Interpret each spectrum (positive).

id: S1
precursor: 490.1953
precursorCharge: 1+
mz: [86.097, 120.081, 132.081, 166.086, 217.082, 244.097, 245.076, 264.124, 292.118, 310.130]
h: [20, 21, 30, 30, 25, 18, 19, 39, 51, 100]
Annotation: C21H32NO12+; most likely C21H31NO12 as [M+H]+. No structure assigned. Elutes at 71 s.
Possible structures for C21H31NO12 [M+H]+ (probability): O=C(O)C(Cc1ccccc1)NCC1(O)OCC(O)C(OC2OC(CO)C(O)C(O)C2O)C1O, p=24% | O=C(O)C(Cc1ccccc1)NCC1(O)OC(CO)C(OC2OC(CO)C(O)C(O)C2O)C1O (in silico), p=6% | other, p=70%

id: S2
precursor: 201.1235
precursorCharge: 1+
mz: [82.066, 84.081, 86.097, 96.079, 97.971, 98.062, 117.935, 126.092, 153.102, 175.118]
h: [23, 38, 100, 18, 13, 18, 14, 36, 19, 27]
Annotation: Peaks explained: 126.092 C7H12NO+, 86.097 C5H12N+, 84.081 C5H10N+, 82.066 C5H8N+. The ion is C9H17N2O3+. Elutes at 85 s.

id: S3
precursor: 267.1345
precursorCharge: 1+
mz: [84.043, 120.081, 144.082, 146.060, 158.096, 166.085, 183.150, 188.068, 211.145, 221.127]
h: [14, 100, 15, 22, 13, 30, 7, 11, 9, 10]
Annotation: C13H19N2O4+; most likely C13H18N2O4 as [M+H]+. No structure assigned. Class: Carboxylic acids and derivatives. Elutes at 119 s.

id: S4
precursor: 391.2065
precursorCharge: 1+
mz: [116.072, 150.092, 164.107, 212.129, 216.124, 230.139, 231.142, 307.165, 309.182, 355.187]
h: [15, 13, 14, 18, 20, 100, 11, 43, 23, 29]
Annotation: Assigned ions: 355.187 C17H27N2O6+, 307.165 C16H23N2O4+, 230.139 C11H20NO4+. C17H31N2O8+; most likely C17H30N2O8 as [M+H]+. No structure assigned. Class: Carboxylic acids and derivatives. Elutes at 138 s.
Possible structures for C17H30N2O8 [M+H]+ (probability): CC(C)CC(NCC(=O)C(O)C(O)C(O)CO)C(=O)N1CCCC1C(=O)O (in silico), p=17% | CCC(C)C(NCC(=O)C(O)C(O)C(O)CO)C(=O)N1CCCC1C(=O)O (in silico), p=3% | other, p=80%

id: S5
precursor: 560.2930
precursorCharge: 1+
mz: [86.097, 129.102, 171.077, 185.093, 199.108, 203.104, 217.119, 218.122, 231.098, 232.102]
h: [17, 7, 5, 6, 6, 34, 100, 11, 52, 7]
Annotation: C24H42N5O10+; most likely C24H41N5O10 as [M+H]+. No structure assigned. Elutes at 142 s.
Possible structures for C24H41N5O10 [M+H]+ (probability): CCC(C)C(NC(=O)C(CCC(=O)O)NC(=O)C(N)C(C)O)C(=O)N1CCCC1C(=O)NC(C(=O)O)C(C)O (in silico), p=12% | CC(C)CC(NC(=O)C(CCC(=O)O)NC(=O)C(N)C(C)O)C(=O)N1CCCC1C(=O)NC(C(=O)O)C(C)O (in silico), p=7% | other, p=81%

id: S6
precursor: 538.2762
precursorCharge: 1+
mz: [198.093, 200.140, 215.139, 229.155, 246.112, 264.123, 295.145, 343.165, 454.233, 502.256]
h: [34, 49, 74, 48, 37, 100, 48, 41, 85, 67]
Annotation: Peaks explained: 454.233 C25H32N3O5+, 264.123 C14H18NO4+. C26H40N3O9+; most likely C26H39N3O9 as [M+H]+. No structure assigned. Elutes at 157 s.
Possible structures for C26H39N3O9 [M+H]+ (probability): CCC(C)C(NC(=O)C1CCCN1C(=O)C(Cc1ccccc1)NCC(=O)C(O)C(O)C(O)CO)C(=O)O (in silico), p=6% | CC(C)CC(NC(=O)C1CCCN1C(=O)C(Cc1ccccc1)NCC(=O)C(O)C(O)C(O)CO)C(=O)O (in silico), p=6% | other, p=88%

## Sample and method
Species: Bacteroides cellulosilyticus
Mass spectrometer: maXis
Strain: Bacteroides cellulosilyticus CL02T12C19
Method: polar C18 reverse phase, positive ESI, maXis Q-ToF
Material: bacterial culture
Time: 72 h anaerobic incubation
Extract: methanol
Medium: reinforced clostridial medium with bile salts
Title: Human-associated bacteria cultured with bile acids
